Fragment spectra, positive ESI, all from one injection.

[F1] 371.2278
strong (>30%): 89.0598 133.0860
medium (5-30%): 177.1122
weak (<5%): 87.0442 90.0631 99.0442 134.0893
[M+H]+ of C16H34O9: Octaethylene glycol, OCCOCCOCCOCCOCCOCCOCCOCCO. Likely class: Organooxygen compounds. Confidence 0.92. Retention 1.8 min.
Structure candidates for C16H34O9 [M+H]+, most likely first: Octaethylene glycol, OCCOCCOCCOCCOCCOCCOCCOCCO 0.92; other 0.08
Peak formulas, by exact mass: 89.0598: C4H9O2+; 99.0442: C5H7O2+; 133.0860: C6H13O3+; 177.1122: C8H17O4+

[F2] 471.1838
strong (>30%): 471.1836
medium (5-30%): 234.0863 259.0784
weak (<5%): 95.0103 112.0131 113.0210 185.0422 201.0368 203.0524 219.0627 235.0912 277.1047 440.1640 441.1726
Likely formula C20H32O11 ([M+Na]+, ion C20H32NaO11+). Likely class: Benzene and substituted derivatives. Confidence 1.00. Retention 1.8 min.
Structure candidates for C20H32O11 [M+Na]+, most likely first: COc1cc(CCCO)cc(OC)c1OC(CO)COC1OC(CO)C(O)C(O)C1O (in silico) 0.19; COc1cc(OC(CO)COC2OC(CO)C(O)C(O)C2O)c(OC)cc1CCCO 0.13; other 0.68
Peak formulas, by exact mass: 95.0103: C3H4NaO2+; 113.0210: C3H6NaO3+; 185.0422: C6H10NaO5+; 201.0368: C6H10NaO6+; 203.0524: C6H12NaO6+; 219.0627: C10H12NaO4+; 234.0863: C11H15NaO4+•; 259.0784: C9H16NaO7+; 277.1047: C13H18NaO5+; 441.1726: C19H30NaO10+ loss of CH2O; 471.1836: precursor

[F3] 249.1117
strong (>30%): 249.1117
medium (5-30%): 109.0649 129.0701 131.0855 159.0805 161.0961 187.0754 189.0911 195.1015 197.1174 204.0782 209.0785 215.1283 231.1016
Ion formula C14H17O4+; adduct and structure open. Confidence 1.00. Retention 1.8 min.
Peak formulas, by exact mass: 109.0649: C7H9O+; 129.0701: C10H9+; 131.0855: C10H11+; 159.0805: C11H11O+ loss of C3H6O3; 161.0961: C11H13O+ loss of C3H4O3; 187.0754: C12H11O2+ loss of C2H6O2; 189.0911: C12H13O2+ loss of C2H4O2; 195.1015: C11H15O3+ loss of C3H2O; 204.0782: C12H12O3+•; 231.1016: C14H15O3+ loss of H2O; 249.1117: precursor

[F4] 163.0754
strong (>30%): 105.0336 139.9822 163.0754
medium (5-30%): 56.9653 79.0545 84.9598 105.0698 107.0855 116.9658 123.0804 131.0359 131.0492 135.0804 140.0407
Ion formula C10H11O2+; adduct and structure open. May be an in-source fragment. Confidence 0.99. Retention 1.9 min.
Peak formulas, by exact mass: 79.0545: C6H7+ loss of C4H4O2; 105.0336: C7H5O+ loss of C3H6O; 105.0698: C8H9+ loss of C2H2O2; 107.0855: C8H11+ loss of C2O2; 131.0492: C9H7O+ loss of CH4O; 135.0804: C9H11O+ loss of CO; 163.0754: precursor

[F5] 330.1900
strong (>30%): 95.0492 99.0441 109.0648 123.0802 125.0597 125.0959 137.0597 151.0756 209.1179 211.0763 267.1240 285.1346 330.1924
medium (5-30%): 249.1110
Ion formula C16H28NO6+; adduct and structure open. Confidence 1.00. Retention 1.9 min.
Peak formulas, by exact mass: 95.0492: C6H7O+; 99.0441: C5H7O2+; 109.0648: C7H9O+; 123.0802: C8H11O+; 125.0597: C7H9O2+; 125.0959: C8H13O+; 137.0597: C8H9O2+; 151.0756: C9H11O2+; 209.1179: C12H17O3+; 249.1110: C14H17O4+ loss of C2H11NO2; 267.1240: C14H19O5+ loss of C2H9NO; 285.1346: C14H21O6+ loss of C2H7N; 330.1924: precursor

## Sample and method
Organism or sample type: Homo sapiens
MS platform: Q Exactive
Material: arm skin swab
Extract: ethanol-water (9:1)
Time: day 6
Method: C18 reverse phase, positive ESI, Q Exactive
